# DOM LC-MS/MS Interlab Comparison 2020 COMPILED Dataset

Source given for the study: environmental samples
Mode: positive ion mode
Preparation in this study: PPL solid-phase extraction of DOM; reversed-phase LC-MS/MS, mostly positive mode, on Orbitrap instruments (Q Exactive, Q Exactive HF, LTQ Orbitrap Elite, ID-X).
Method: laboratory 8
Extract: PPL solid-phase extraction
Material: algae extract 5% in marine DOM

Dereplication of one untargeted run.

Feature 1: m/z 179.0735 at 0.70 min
117.0548 999 C5H9O3+ loss of C2H6S
147.0844 310
75.0447 281 C3H7O2+
179.0735 260 precursor
60.0451 124
55.0550 91 C4H7+
85.0289 87 C4H5O2+ loss of C3H10OS
57.0342 86 C3H5O+
105.0742 77 C5H13S+ loss of C2H2O3
99.0444 74 C5H7O2+ loss of C2H8OS
85.0483 74
129.0740 68
104.0710 65
84.0449 62
115.0756 58 C6H11O2+ loss of CH4OS
161.1008 53
146.0810 53
146.9612 52
128.9509 52
72.0451 40
61.0484 39
101.0601 37
63.0270 36
70.0658 33
89.0238 30
86.0969 29
73.0484 26
74.0607 26
What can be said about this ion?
C7H15O3S+; most likely C7H15O3S as [M]+. No structure assigned.

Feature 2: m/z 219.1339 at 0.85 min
86.0969 999 C5H12N+
175.0156 323
144.1019 311 C7H14NO2+ loss of C2H5NO2
216.9953 294
141.0004 286
95.0495 275 C6H7O+
161.1283 262 C7H17N2O2+ loss of C2H2O2
136.0756 211 C8H10NO+ loss of CH9NO3
84.0813 185 C5H10N+
129.1024 132 C6H13N2O+ loss of C3H6O3
72.0814 130 C4H10N+
85.0290 120 C4H5O2+
99.0445 114 C5H7O2+
120.0811 106 C8H10N+ loss of CH9NO4
74.0607 93 C3H8NO+
69.0703 87 C5H9+
102.0552 83 C4H8NO2+
125.0233 79
104.0707 74 C4H10NO2+
202.1222 64
139.0388 62
217.0086 60
157.0491 60
97.0651 59 C6H9O+
88.0396 57 C3H6NO2+
187.1078 57 C8H15N2O3+ loss of CH4O
157.0049 57
111.0441 56 C6H7O2+
What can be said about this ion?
C9H19N2O4+; most likely C9H18N2O4 as [M+H]+. No structure assigned.

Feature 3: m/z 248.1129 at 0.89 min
248.1123 999 precursor
230.1023 556 C10H16NO5+ loss of H2O
126.0550 494 C6H8NO2+
144.0654 214 C6H10NO3+
96.0448 138 C5H6NO+
84.0449 126 C4H6NO+
216.1230 119
98.0604 103 C5H8NO+
141.0307 98
114.0915 91 C6H12NO+
170.0621 78
171.0845 77
74.0607 74 C3H8NO+
198.1120 72
170.0810 70 C8H12NO3+ loss of C2H6O3
132.1019 69 C6H14NO2+
212.0911 62 C10H14NO4+ loss of 2 H2O
138.0546 61 C7H8NO2+
87.0443 59 C4H7O2+
112.0757 55 C6H10NO+
70.0656 55 C4H8N+
216.0862 52 C9H14NO5+ loss of CH4O
138.0909 51 C8H12NO+
97.0285 49 C5H5O2+
212.0719 49
211.0547 48
108.0446 47 C6H6NO+
114.0550 47 C5H8NO2+
Best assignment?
The ion is C10H18NO6+.

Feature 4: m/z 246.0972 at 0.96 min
246.0972 999 precursor
200.0917 156 C9H14NO4+ loss of CH2O2
99.0445 88 C5H7O2+
152.0706 80 C8H10NO2+ loss of C2H6O4
182.0813 53 C9H12NO3+ loss of CH2O2 + H2O
210.0764 52 C10H12NO4+ loss of 2 H2O
177.0075 51
198.0760 32 C9H12NO4+ loss of CH4O2
154.0862 30 C8H12NO2+ loss of C2H4O4
205.0018 28
214.0708 27 C9H12NO5+ loss of CH4O
146.0810 26 C6H12NO3+
126.0549 26 C6H8NO2+
172.0603 26 C7H10NO4+ loss of C3H6O2
168.0653 25 C8H10NO3+ loss of C2H6O3
214.0413 25
228.0864 25 C10H14NO5+ loss of H2O
231.9952 25
187.0961 21 C9H15O4+ loss of CHNO2
186.0763 20 C8H12NO4+ loss of C2H4O2
136.0757 20 C8H10NO+
140.0706 19 C7H10NO2+
122.0602 18 C7H8NO+
98.9757 18
195.0177 18
124.0758 17 C7H10NO+
228.1230 16
116.0707 16 C5H10NO2+
Best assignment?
C10H16NO6+; most likely C10H15NO6 as [M+H]+. No structure assigned. Class: Carboxylic acids and derivatives.
Candidates for C10H15NO6 [M+H]+, with the chance of each: Mycosporine glycine, COC1=C(NCC(=O)O)CC(O)(CO)CC1=O (53%); something else (47%)

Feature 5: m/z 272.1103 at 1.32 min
272.1104 999 precursor
231.0843 43 C8H16NaO6+ loss of C2H3N
254.1016 24
135.0439 21 C8H7O2+
86.0970 19 C5H12N+
254.1394 18
70.0656 16 C4H8N+
94.0653 15 C6H8N+
72.0812 15 C4H10N+
240.0842 15 C9H15NNaO5+ loss of CH4O
212.0910 14
192.0467 14
158.0276 14
116.0705 13 C5H10NO2+
183.1539 13
222.8792 13
89.9464 13
215.0339 12
88.0309 12 C7H4+•
Best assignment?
C10H19NNaO6+; most likely C10H19NO6 as [M+Na]+. No structure assigned. Class: Organooxygen compounds. Another ion of the same compound would help confirm this.

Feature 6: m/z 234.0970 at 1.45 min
186.0760 999 C8H12NO4+ loss of CH4O2
200.0916 698
234.0972 623 precursor
168.0654 173 C8H10NO3+ loss of CH6O3
217.9250 94
140.0704 64 C7H10NO2+ loss of C2H6O4
156.0654 56 C7H10NO3+ loss of C2H6O3
152.0707 50 C8H10NO2+ loss of CH6O4
182.0808 49
216.0864 45 C9H14NO5+ loss of H2O
164.0705 41
217.0945 31
188.0916 31
122.0600 30
180.0654 28
170.0810 27
187.0840 27
139.0390 24
126.0549 22
142.0496 21
184.0605 20
138.0549 19
111.0441 18
174.0759 16
114.0549 15
153.0546 15
125.0471 14
59.0497 13
What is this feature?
C9H16NO6+; most likely C9H15NO6 as [M+H]+. No structure assigned.

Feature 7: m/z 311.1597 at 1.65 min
311.1622 999 precursor
86.0970 561 C5H12N+
215.9791 296
215.9925 208
153.1022 140 C8H13N2O+
125.0057 112
293.1124 109
131.0858 108 C10H11+
136.0758 95 C8H10NO+
198.0763 83 C9H12NO4+
293.1497 79 C15H21N2O4+ loss of H2O
149.0962 74 C10H13O+
294.1338 66 C15H20NO5+ loss of NH3
139.0869 60 C7H11N2O+
60.0451 50 C2H6NO+
119.0858 50 C9H11+
152.0707 46 C8H10NO2+
110.0604 45 C6H8NO+
249.1598 44 C14H21N2O2+ loss of CH2O3
276.1226 43 C15H18NO4+ loss of H2O + NH3
206.1177 42 C12H16NO2+
301.6830 41
275.1393 40 C15H19N2O3+ loss of 2 H2O
124.0761 38 C7H10NO+
250.1442 38 C14H20NO3+ loss of CH3NO2
232.1331 37 C14H18NO2+ loss of CH5NO3
122.0603 33 C7H8NO+
195.1014 32 C11H15O3+
What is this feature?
C15H23N2O5+; most likely C15H22N2O5 as [M+H]+. No structure assigned. Class: Carboxylic acids and derivatives.
Candidates for C15H22N2O5 [M+H]+, with the chance of each: CC(C)CC(N)C(=O)NC(Cc1ccc(O)c(O)c1)C(=O)O (8%); CCC(C)C(N)C(=O)NC(Cc1ccc(O)c(O)c1)C(=O)O (in silico) (3%); something else (89%)

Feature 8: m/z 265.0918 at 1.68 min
127.0391 999 C6H7O3+
229.0706 886 C10H13O6+ loss of 2 H2O
115.0392 512 C5H7O3+
97.0288 392 C5H5O2+
103.0394 359 C4H7O3+
85.0290 341 C4H5O2+
151.0390 340 C8H7O3+
139.0390 327 C7H7O3+
221.1283 213
169.0495 200 C8H9O4+ loss of C2H8O4
81.0341 183 C5H5O+
157.0496 171 C7H9O4+
247.1072 169
220.9430 164
247.1437 159
199.0598 158 C9H11O5+ loss of CH6O3
123.0443 158 C7H7O2+
99.0442 144 C5H7O2+
125.0232 140 C6H5O3+
211.0592 128
164.0735 124
95.0493 117 C6H7O+
109.0284 116 C6H5O2+
197.0436 109
73.0289 106 C3H5O2+
187.0595 102 C8H11O5+ loss of C2H6O3
55.0185 96 C3H3O+
86.0967 96
What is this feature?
The ion is C10H17O8+.

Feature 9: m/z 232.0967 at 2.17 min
232.0970 999 precursor
158.0600 280 C10H8NO+ loss of C3H6O2
126.0550 271 C6H8NO2+
84.0450 146 C4H6NO+
172.0604 105
130.0653 100 C9H8N+
154.0499 87 C7H8NO3+ loss of C6H6
159.0679 80 C10H9NO+•
196.0605 67
214.0709 63
111.0445 48 C6H7O2+
220.9374 45
158.0811 39
140.0705 37 C7H10NO2+ loss of C6H4O
85.0290 35 C4H5O2+
98.0605 34 C5H8NO+
214.1075 34
138.0549 33 C7H8NO2+ loss of C6H6O
200.0920 29
99.0446 29 C5H7O2+
128.0709 28 C6H10NO2+
155.0339 26
182.0815 26 C9H12NO3+ loss of C4H2
200.0710 25 C12H10NO2+ loss of CH4O
130.0500 25 C5H8NO3+
170.0814 25
112.0397 23 C5H6NO2+
196.0970 22
What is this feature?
The ion is C13H14NO3+.

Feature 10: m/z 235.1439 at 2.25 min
203.1178 999 C12H15N2O+ loss of CH4O
235.1436 893 precursor
217.1335 51 C13H17N2O+ loss of H2O
175.1230 30
175.0864 26
113.0599 19
188.0942 18
175.0756 12
217.0971 11
What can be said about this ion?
The ion is C13H19N2O2+.

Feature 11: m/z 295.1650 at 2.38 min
295.1642 999 precursor
196.0968 962 C10H14NO3+ loss of C5H9NO
72.0814 688 C4H10N+
136.0757 419 C8H10NO+
179.0702 364 C10H11O3+
277.1182 243
263.1388 109 C14H19N2O3+ loss of CH4O
277.1543 101 C15H21N2O3+ loss of H2O
138.0912 94 C8H12NO+
220.2230 89
137.0595 63 C8H9O2+
277.2272 59
235.1438 56 C13H19N2O2+ loss of C2H4O2
249.1232 51 C13H17N2O3+ loss of C2H6O
195.0760 48 C9H11N2O3+
147.0918 45 C9H11N2+
165.1017 45 C9H13N2O+
278.2099 40
55.0548 37
278.1010 37
231.1121 37
263.1018 35
86.0966 35
235.1071 33
132.1014 32
261.0945 31
250.1063 30
120.0805 28
What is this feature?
C15H23N2O4+; most likely C15H22N2O4 as [M+H]+. No structure assigned. Class: Carboxylic acids and derivatives.
Candidates for C15H22N2O4 [M+H]+, with the chance of each: COC(=O)C(Cc1ccc(O)cc1)NC(=O)C(N)C(C)C (18%); something else (82%)

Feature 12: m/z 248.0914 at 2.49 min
248.0915 999 precursor
230.0810 534 C13H12NO3+ loss of H2O
230.1168 66
202.0863 52 C12H12NO2+ loss of CH2O2
220.9399 47
212.1755 29
230.1536 28
216.1017 23
204.1129 22
220.9676 21
220.9565 20
202.1223 20
204.1019 20
220.9773 19
174.0911 19
188.1070 18
220.0962 18
160.1120 16
176.0704 15
188.0705 14
220.9871 12
230.1379 11
202.0960 11
216.0651 10
139.0751 10
186.0916 10
178.0853 9
206.0807 9
Annotation?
The ion is C13H14NO4+.

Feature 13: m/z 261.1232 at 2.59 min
86.0969 999 C5H12N+
132.1019 946
84.0449 299 C4H6NO+
261.1234 250 precursor
198.1124 213
244.1178 212
243.1127 204 C14H15N2O2+ loss of H2O
130.0499 155 C5H8NO3+
130.0650 37
190.0861 32
142.0499 26
86.0606 26
243.1333 24
169.0855 20
152.1071 18
201.1023 16
243.0443 15
102.0553 15
What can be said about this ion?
The ion is C14H17N2O3+. Class: Carboxylic acids and derivatives.

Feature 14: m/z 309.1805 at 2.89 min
196.0967 999 C10H14NO3+
86.0969 923 C5H12N+
309.1797 407 precursor
179.0702 361 C10H11O3+
136.0757 309 C8H10NO+
291.1344 106
137.0596 61 C8H9O2+
249.1595 58 C14H21N2O2+ loss of C2H4O2
291.0978 56
292.1180 49
277.1178 48
277.1544 44
274.1065 34
273.1238 33
291.1701 29
263.1032 28
147.0441 27 C9H7O2+
246.1122 23
247.1444 23
119.0493 21 C8H7O+
249.1225 20
263.1398 20
264.1227 16
231.1131 16
203.1065 16
248.1274 14
245.1284 14
232.0965 13
Annotation?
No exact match. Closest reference: Ile-Tyr, CCC(C)C(N)C(=O)NC(Cc1ccc(O)cc1)C(=O)O ([M+H]+ 295.1652), shifted by +14.0157 (+CH2). Ion C16H25N2O4+, neutral C16H24N2O4. The link is tentative.

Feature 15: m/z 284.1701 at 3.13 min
117.0548 999 C5H9O3+
266.1021 801
267.1437 423 C11H23O7+ loss of NH3
89.0602 165 C4H9O2+
133.0860 163 C6H13O3+
238.1072 154
59.0499 135 C3H7O+
192.1019 130
60.0451 105
161.0807 77
107.0858 64 C8H11+
220.0965 53
216.9290 51
151.0754 50 C9H11O2+
216.9424 39
266.1353 28
87.0445 25
207.1227 24
121.0861 24
210.1489 24
164.1071 20
224.0918 20
131.0703 20
103.0393 18
252.0866 18
206.0811 18
248.0918 17
179.0913 17
Best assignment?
C11H26NO7+; most likely C11H22O7 as [M+NH4]+. No structure assigned. Class: Carboxylic acids and derivatives.
Candidates for C11H22O7 [M+NH4]+, with the chance of each: COC(=O)COCCOCCOCCOCCO (11%); something else (89%)

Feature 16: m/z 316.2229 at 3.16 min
146.1175 999 C7H16NO2+
143.1179 708 C7H15N2O+
72.0814 597 C4H10N+
171.1127 494 C8H15N2O2+
86.0970 479 C5H12N+
217.1546 251 C10H21N2O3+ loss of C5H9NO
157.1337 136 C8H17N2O+
185.1284 81 C9H17N2O2+
132.1020 73 C6H14NO2+
99.0445 39
284.1122 36
298.1272 34
55.0550 32
270.1483 31
298.0914 27
102.0918 27
281.1015 27
274.1071 25
99.0808 23
192.1017 22
298.1588 22
207.0651 21
245.1862 21
284.1852 21
263.1282 20
69.0342 20
207.1026 19
284.1288 19
Which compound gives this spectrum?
C15H30N3O4+; most likely C15H29N3O4 as [M+H]+. No structure assigned.

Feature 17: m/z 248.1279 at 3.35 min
248.1277 999 precursor
230.1174 404 C14H16NO2+ loss of H2O
152.0705 199 C8H10NO2+ loss of C6H8O
110.0603 196 C6H8NO+
216.1228 162
202.1227 144 C13H16NO+ loss of CH2O2
218.1683 135
147.1167 106 C11H15+
142.0862 83 C7H12NO2+
116.0709 61 C5H10NO2+
188.1067 60 C12H14NO+ loss of C2H4O2
74.0606 49 C3H8NO+
216.1020 48 C13H14NO2+ loss of CH4O
149.1322 48 C11H17+ loss of C3HNO3
121.1012 42 C9H13+
220.0966 36 C12H14NO3+ loss of C2H4
125.0596 35 C7H9O2+
174.0910 35 C11H12NO+ loss of C3H6O2
188.0707 35 C11H10NO2+ loss of C3H8O
184.0965 33 C9H14NO3+ loss of C5H4
100.0760 32 C5H10NO+
157.0858 31 C8H13O3+ loss of C6H5N
192.1379 31 C12H18NO+ loss of C2O2
216.0656 29
220.1329 28 C13H18NO2+ loss of CO
230.0811 27
202.0862 27 C12H12NO2+ loss of C2H6O
213.1120 24
Best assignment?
The ion is C14H18NO3+.

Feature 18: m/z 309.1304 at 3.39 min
150.0774 999 C6H8N5+
309.1301 155 precursor
291.1353 112
264.1227 58
277.1169 50
292.1171 47
263.1402 43
291.0999 40
124.0759 34
138.0912 32
249.1226 29
245.1173 26
203.1067 26
231.1013 26
189.0910 25
247.1443 24
220.9435 24
245.0805 23
246.1125 22
263.0910 21
201.0911 21
249.0875 21
263.1039 21
263.1270 20
277.0820 20
217.1222 20
267.1345 20
220.9601 19
What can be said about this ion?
C12H17N6O4+; most likely C12H16N6O4 as [M+H]+. No structure assigned. Class: Purine nucleosides.
Candidates for C12H16N6O4 [M+H]+, with the chance of each: CNC(=O)C1OC(n2cnc3c(NC)ncnc32)C(O)C1O (27%); something else (73%)

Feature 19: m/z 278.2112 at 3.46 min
278.2112 999 precursor
91.0547 109 C7H7+
121.1014 85 C9H13+
186.1488 73 C10H20NO2+ loss of C7H8
260.1273 30
119.0858 26 C9H11+
246.1117 26
124.1122 25 C8H14N+
237.1237 25
107.0858 24 C8H11+
149.0960 23 C10H13O+
260.0909 23
181.1226 22 C11H17O2+ loss of C6H11N
58.0659 20 C3H8N+
232.0963 18
231.9946 17
220.9393 15
220.9555 15
218.0809 11
220.9674 11
218.1175 10
98.0967 10 C6H12N+
232.1329 10
250.1063 10
190.0860 10
204.1012 9
250.0057 9
220.9776 9
Which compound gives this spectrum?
The ion is C17H28NO2+.
Candidates, with the chance of each: C[N+](C)(CCCCCCCC(=O)O)Cc1ccccc1 as [M]+ (in silico) (12%); 10-(benzylamino)decanoic acid, O=C(O)CCCCCCCCCNCc1ccccc1 as [M+H]+ (3%); something else (85%)

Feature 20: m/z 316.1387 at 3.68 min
281.1026 999 C14H17O6+ loss of H2O + NH3
298.1281 946 C14H20NO6+ loss of H2O
299.1132 863 C14H19O7+ loss of NH3
274.1064 817
253.1067 544 C13H17O5+ loss of CH5NO2
238.1069 533 C12H16NO4+ loss of C2H6O3
284.1126 517 C13H18NO6+ loss of CH4O
256.1176 491 C12H18NO5+ loss of C2H4O2
253.0852 476
221.0807 476 C12H13O4+ loss of C2H9NO3
298.0920 450
298.1435 385
102.0918 372 C5H12NO+
112.1122 362 C7H14N+
266.1021 354 C13H16NO5+ loss of CH6O2
267.0860 338 C13H15O6+ loss of CH7NO
235.0967 331 C13H15O4+ loss of CH7NO3
200.0709 311 C12H10NO2+
288.1227 307
154.0863 306 C8H12NO2+
284.1278 304
180.0739 301
165.0910 298 C10H13O2+
280.1166 297
263.0910 294 C14H15O5+ loss of 2 H2O + NH3
270.0976 290 C12H16NO6+ loss of C2H6O
175.0753 290 C11H11O2+
239.0916 287 C12H15O5+ loss of C2H7NO2
What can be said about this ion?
The ion is C14H22NO7+.
